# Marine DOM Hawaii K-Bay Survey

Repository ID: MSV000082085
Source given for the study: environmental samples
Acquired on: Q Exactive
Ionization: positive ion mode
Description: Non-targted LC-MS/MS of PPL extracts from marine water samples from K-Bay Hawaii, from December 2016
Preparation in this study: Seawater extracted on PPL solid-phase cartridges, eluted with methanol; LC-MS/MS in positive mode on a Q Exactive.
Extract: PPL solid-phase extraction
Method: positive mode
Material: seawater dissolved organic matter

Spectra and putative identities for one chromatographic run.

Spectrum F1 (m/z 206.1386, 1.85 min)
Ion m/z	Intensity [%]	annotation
206.1385	75	C9H20NO4+ precursor
189.1304	6
188.1282	42	C9H18NO3+
188.1081	4
188.0928	2
170.1177	20	C9H16NO2+
113.0598	4	C6H9O2+
103.0755	5	C5H11O2+ (piece *C(O)C(C)(C)CO)
102.0550	27	C4H8NO2+ (piece *C(=O)NCCCO)
95.0492	7	C6H7O+
85.0649	6	C5H9O+
83.0493	3
77.0795	5
76.0760	100	C3H10NO+
Interpretation: Neutral formula C9H19NO4 ([M+H]+); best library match Dexpanthenol, SMILES CC(C)(CO)C(O)C(=O)NCCCO.

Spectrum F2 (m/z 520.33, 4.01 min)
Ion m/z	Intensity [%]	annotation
504.3098	2
503.3022	8
447.3488	6
221.1388	5	C10H21O5+
210.1106	4
177.1122	21	C8H17O4+
134.0896	4
133.0859	62	C6H13O3+
131.0704	4	C6H11O3+
90.0632	4
89.0598	100	C4H9O2+
87.0441	12	C4H7O2+
Interpretation: Formula C22H46O12, ion [M+NH4]+. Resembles undecaethylene glycol (OCCOCCOCCOCCOCCOCCOCCOCCOCCOCCOCCO) but not peak for peak; possibly an isomer.

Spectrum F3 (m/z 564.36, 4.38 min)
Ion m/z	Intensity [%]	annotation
548.3370	2
547.3320	5	C24H51O13+
447.3461	4
283.1754	2
221.1383	3	C10H21O5+ (piece *CCOCCOCCOCCOCCO)
178.1158	2
177.1124	18	C8H17O4+ (piece *CCOCCOCCOCCO)
175.0966	3	C8H15O4+
134.0890	5
133.0860	65	C6H13O3+ (piece *CCOCCOCCO)
131.0706	5	C6H11O3+
107.0705	3
95.0492	2
90.0632	5
89.0599	100	C4H9O2+ (piece *CCOCCO)
87.0442	12	C4H7O2+
Interpretation: [M+NH4]+, C24H50O13, OCCOCCOCCOCCOCCOCCOCCOCCOCCOCCOCCOCCO, dodecaethylene glycol [level 2]

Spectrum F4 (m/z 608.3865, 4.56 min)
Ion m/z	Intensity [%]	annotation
591.3561	4
447.3474	3
221.1387	3	C10H21O5+
177.1123	17	C8H17O4+
134.0894	4
133.0860	63	C6H13O3+
131.0705	5
90.0632	5
89.0599	100	C4H9O2+
87.0442	12	C4H7O2+
Interpretation: Formula C26H54O14, ion [M+NH4]+. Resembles HO-PEG13-OH (C(CO)OCCOCCOCCOCCOCCOCCOCCOCCOCCOCCOCCOCCO) but not peak for peak; possibly an isomer.

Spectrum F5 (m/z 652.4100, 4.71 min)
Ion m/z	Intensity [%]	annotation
635.3880	2	C28H59O15+
447.3477	3
221.1387	3	C10H21O5+
177.1123	18	C8H17O4+
175.0969	3	C8H15O4+
134.0893	5
133.0860	60	C6H13O3+
131.0704	5	C6H11O3+
107.0705	2
90.0631	5
89.0599	100	C4H9O2+
87.0442	14	C4H7O2+
Interpretation: C28H58O15, [M+NH4]+: HO-PEG14-OH or an isomer (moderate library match). OCCOCCOCCOCCOCCOCCOCCOCCOCCOCCOCCOCCOCCOCCO

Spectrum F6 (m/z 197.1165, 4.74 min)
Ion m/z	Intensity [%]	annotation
197.1174	89	C11H17O3+ precursor
180.1111	15
179.1068	100	C11H15O2+
174.9852	17
161.0963	23	C11H13O+
151.1119	7	C10H15O+
137.0963	8	C9H13O+
136.1203	6
135.1169	53	C10H15+
133.1013	33	C10H13+
119.0857	5	C9H11+
109.1012	6	C8H13+
109.0649	5	C7H9O+
107.0856	34	C8H11+
105.0702	7	C8H9+
95.0492	6	C6H7O+
93.0699	11	C7H9+
91.0543	7	C7H7+
Interpretation: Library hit: Loliolide; C11H16O3; [M+H]+; CC1(C)CC(O)CC2(C)OC(=O)C=C12.

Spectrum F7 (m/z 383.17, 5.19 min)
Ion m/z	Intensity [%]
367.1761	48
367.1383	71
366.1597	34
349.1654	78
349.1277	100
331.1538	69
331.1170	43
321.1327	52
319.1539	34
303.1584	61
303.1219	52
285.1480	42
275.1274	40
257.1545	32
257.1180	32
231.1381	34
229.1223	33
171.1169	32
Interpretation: Unassigned.

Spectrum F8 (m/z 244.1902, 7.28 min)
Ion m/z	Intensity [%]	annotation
227.1836	19
226.2138	13
226.1803	100	C13H24NO2+
208.1698	5
198.1853	5	C12H24NO+
181.1778	5
181.1586	7	C12H21O+
180.1746	30	C12H22N+
173.1325	4	C13H17+
163.1481	15	C12H19+
121.1011	7	C9H13+
107.0855	7	C8H11+
100.0756	4
97.1012	6	C7H13+
95.0855	8	C7H11+
93.0700	4
83.0857	8	C6H11+
81.0701	9	C6H9+
Interpretation: Tentative: N-Undecanoylglycine (C13H25NO3, [M+H]+), CCCCCCCCCCC(=O)NCC(=O)O, or a close isomer. Chain isomers are possible.

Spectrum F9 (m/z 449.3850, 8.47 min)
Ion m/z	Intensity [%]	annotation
226.1998	16
225.1965	100	C13H25N2O+
100.1122	15	C6H14N+ (piece *NC1CCCCC1)
Interpretation: [2M+H]+ of Dicyclohexylurea (C13H24N2O); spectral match. O=C(NC1CCCCC1)NC1CCCCC1

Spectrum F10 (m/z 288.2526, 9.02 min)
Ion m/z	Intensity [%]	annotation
288.2530	32	C16H34NO3+ precursor
271.1693	2
228.2039	10
227.2007	46	C14H27O2+
220.9348	5
166.0978	2
124.0869	2
116.0707	3
106.0863	37	C4H12NO2+
90.9767	18
89.0790	6
88.0758	100	C4H10NO+
85.1013	2	C6H13+
Interpretation: Formula C16H33NO3, ion [M+H]+. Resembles Lauryl diethanolamide (C(CCC)CCCCCCCC(=O)N(CCO)CCO) but not peak for peak; possibly an isomer. Chain isomers are possible.

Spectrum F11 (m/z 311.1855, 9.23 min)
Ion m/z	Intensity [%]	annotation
293.1752	8
271.1676	3
267.1502	6
256.1259	3
255.1232	15	C14H18NNaO2+•
238.1159	18
237.1123	79	C14H16NNaO+•
210.1206	14
209.1173	100	C13H16NNa+•
191.1073	3	C12H15O2+
181.1223	3	C11H17O2+
181.0509	2
153.0546	7
148.0870	3
121.1012	3
109.1013	7
107.0858	3
95.0858	3
Interpretation: [M+Na]+ of C18H26NO2. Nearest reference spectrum pranolium, CC(C)[N+](C)(C)CC(O)COc1cccc2ccccc12; the fit is partial, so an isomer is as likely.

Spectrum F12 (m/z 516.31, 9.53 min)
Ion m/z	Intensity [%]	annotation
516.3078	19	C26H47NO7P+ precursor
488.0616	4
397.1985	4
389.1905	5
337.2169	4	C23H29O2+
185.0783	4
184.0733	100	C5H15NO4P+
158.9651	4
144.0656	4	C6H10NO3+
143.0855	4	C11H11+
135.0805	4	C9H11O+
133.1011	4	C10H13+
124.9997	6	C2H6O4P+
109.0649	4	C7H9O+
104.1070	81	C5H14NO+
87.0440	5	C4H7O2+
86.0964	16	C5H12N+
81.0699	5	C6H9+
Interpretation: LPC 18:4, C26H46NO7P, [M+H]+; lysophosphatidylcholine by its class-specific fragments.

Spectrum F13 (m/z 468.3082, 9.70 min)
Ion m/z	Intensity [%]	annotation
468.3083	19	C22H47NO7P+ precursor
451.3009	3
450.2982	8	C22H45NO6P+
285.2414	3
185.0769	6
184.0734	100	C5H15NO4P+
124.9999	8	C2H6O4P+
105.1103	4
104.1070	84	C5H14NO+
86.0965	16	C5H12N+
Interpretation: Level 3: LPC 14:0 | C22H46NO7P | [M+H]+. Branching and the place of the chain on the backbone are not determined.

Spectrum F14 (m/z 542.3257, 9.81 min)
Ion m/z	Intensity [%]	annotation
542.3206	27	C28H49NO7P+ precursor
525.3140	7
415.2059	35
379.2083	6
300.2882	19	C18H38NO2+
248.1409	7	C11H23NO3P+
209.2272	6	C15H29+
202.8202	5
184.0733	100	C5H15NO4P+
171.0794	6
151.0753	7	C9H11O2+
124.9997	7	C2H6O4P+
123.0803	5	C8H11O+
113.0598	7	C6H9O2+
109.1014	6	C8H13+
104.1069	67	C5H14NO+
101.0597	6	C5H9O2+
86.0964	27	C5H12N+
Interpretation: Level 3: LPC 20:5 | C28H48NO7P | [M+H]+. Double-bond position and branching are not determined.

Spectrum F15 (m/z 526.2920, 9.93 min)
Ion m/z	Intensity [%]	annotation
399.2157	7
386.2773	37
385.2739	100	C25H37O3+
159.1168	5	C12H15+
145.1012	8	C11H13+
143.0853	5	C11H11+
133.1012	8	C10H13+
131.0856	11	C10H11+
121.1012	6	C9H13+
119.0856	12	C9H11+
117.0700	8	C9H9+
107.0856	11	C8H11+
105.0699	12	C8H9+
95.0856	14	C7H11+
93.0699	21	C7H9+
91.0543	21	C7H7+
81.0701	17	C6H9+
79.0545	21	C6H7+
Interpretation: Fragments are those of a lysophosphatidylethanolamine. Mass fits LPE 22:6, C27H44NO7P, as [M+H]+.

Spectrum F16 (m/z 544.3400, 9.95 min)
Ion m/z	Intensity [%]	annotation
544.3430	3	C28H51NO7P+ precursor
185.0767	5
184.0734	100	C5H15NO4P+
124.9999	7	C2H6O4P+
104.1070	18	C5H14NO+
86.0966	13	C5H12N+
Interpretation: [M+H]+ of LPC 20:4, C28H50NO7P (rule-based lipid annotation).

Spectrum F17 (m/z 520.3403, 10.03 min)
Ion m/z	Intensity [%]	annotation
520.3414	13	C26H51NO7P+ precursor
503.3331	4
502.3294	7	C26H49NO6P+
185.0769	6
184.0733	100	C5H15NO4P+
124.9998	8	C2H6O4P+
105.1105	4
104.1070	72	C5H14NO+
101.0597	3
86.0965	17	C5H12N+
Interpretation: lysophosphatidylcholine; LPC 18:2; C26H50NO7P; [M+H]+.

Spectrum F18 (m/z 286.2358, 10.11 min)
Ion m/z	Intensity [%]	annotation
286.2377	8	C16H32NO3+ precursor
269.2303	4
268.2269	11
123.1168	2	C9H15+
109.1011	4	C8H13+
104.0706	5	C4H10NO2+
95.0856	4	C7H11+
87.0634	5
86.0602	100	C4H8NO+
81.0701	3	C6H9+
Interpretation: Level 3: C16H31NO3 | [M+H]+ | GABA-C12:0 or isomer | CCCCCCCCCCCC(=O)NCCCC(=O)O Branching and double-bond position are not determined by this spectrum.

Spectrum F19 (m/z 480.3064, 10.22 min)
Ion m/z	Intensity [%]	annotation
462.3337	3
447.3463	3
345.1303	7
344.1349	14
343.1332	3
340.2930	28
339.2896	100	C21H39O3+
168.0784	51	C5H15NO3P+
135.1170	5	C10H15+
121.1011	7	C9H13+
109.1011	8	C8H13+
107.0853	6	C8H11+
97.1012	6	C7H13+
95.0856	11	C7H11+
93.0699	8	C7H9+
87.0441	7	C4H7O2+
83.0856	9	C6H11+
81.0702	11	C6H9+
Interpretation: Level 3: LPE 18:1 | C23H46NO7P | [M+H]+.

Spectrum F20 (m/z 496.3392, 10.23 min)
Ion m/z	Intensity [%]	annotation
496.3398	18	C24H51NO7P+ precursor
479.3327	3
478.3293	7	C24H49NO6P+
313.2730	2
185.0769	6
184.0733	100	C5H15NO4P+
124.9998	8	C2H6O4P+
105.1103	5
104.1070	82	C5H14NO+
86.0965	18	C5H12N+
Interpretation: lysophosphatidylcholine; LPC 16:0; C24H50NO7P; [M+H]+.
